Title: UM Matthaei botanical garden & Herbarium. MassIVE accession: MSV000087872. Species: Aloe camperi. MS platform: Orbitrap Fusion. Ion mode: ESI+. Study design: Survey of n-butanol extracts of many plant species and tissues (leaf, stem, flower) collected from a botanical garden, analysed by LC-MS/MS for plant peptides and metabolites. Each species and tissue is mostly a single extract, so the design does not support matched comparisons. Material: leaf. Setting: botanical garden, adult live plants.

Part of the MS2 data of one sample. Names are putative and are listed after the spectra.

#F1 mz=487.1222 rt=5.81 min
+++ [over 33%]:
487.121 [C22H24NaO11+ (precursor)], 443.132 [C21H24NaO9+ loss of CO2], 239.068 [C13H12NaO3+]
++ [8 to 33%]:
401.120 [C19H22NaO8+ loss of C3H2O3], 271.042 [C9H12NaO8+]
+ [up to 8%]:
396.781, 349.109 [C21H17O5+ loss of CH7NaO6], 314.047, 285.894, 238.061 [C13H11NaO3+•], 227.053 [C8H12NaO6+], 87.970, 79.017 [C5H3O+], 62.884
#F2 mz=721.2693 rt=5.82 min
+++ [over 33%]:
721.267 [C33H46NaO16+ (precursor)], 677.276 [C32H46NaO14+ loss of CO2], 473.214 [C24H34NaO8+]
++ [8 to 33%]:
635.270, 472.206 [C24H33NaO8+•]
+ [up to 8%]:
493.842, 288.130, 189.053 [C9H10NaO3+], 134.118
#F3 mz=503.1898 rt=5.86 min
+++ [over 33%]:
503.188 [C24H32NaO10+ (precursor)]
++ [8 to 33%]:
459.199 [C23H32NaO8+ loss of CO2], 289.053 [C9H14NaO9+], 255.135 [C15H20NaO2+]
+ [up to 8%]:
417.187 [C21H30NaO7+ loss of C3H2O3], 336.747, 336.706, 158.006, 148.836, 82.882
#F4 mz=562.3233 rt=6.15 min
+++ [over 33%]:
203.179 [C15H23+], 119.086 [C9H11+]
++ [8 to 33%]:
147.117 [C11H15+], 133.101 [C10H13+], 105.070 [C8H9+], 81.070 [C6H9+]
+ [up to 8%]:
161.132 [C12H17+], 121.102 [C9H13+]
#F5 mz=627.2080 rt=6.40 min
+++ [over 33%]:
289.107 [C16H17O5+], 177.055 [C10H9O3+]
++ [8 to 33%]:
321.098 [C16H17O7+], 247.060 [C13H11O5+]
+ [up to 8%]:
165.055 [C9H9O3+], 145.029 [C9H5O2+]

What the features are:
F1 (487.1222): Likely formula C22H24O11 ([M+Na]+, ion C22H24NaO11+).
F2 (721.2693): Likely formula C33H46O16 ([M+Na]+, ion C33H46NaO16+). Class: Lignan glycosides.
F3 (503.1898): Likely formula C24H32O10 ([M+Na]+, ion C24H32NaO10+).
F4 (562.3233): Likely formula C27H44O11 ([M+NH4]+, ion C27H48NO11+).
F5 (627.2080): Ion formula C32H35O13+; adduct and structure open.
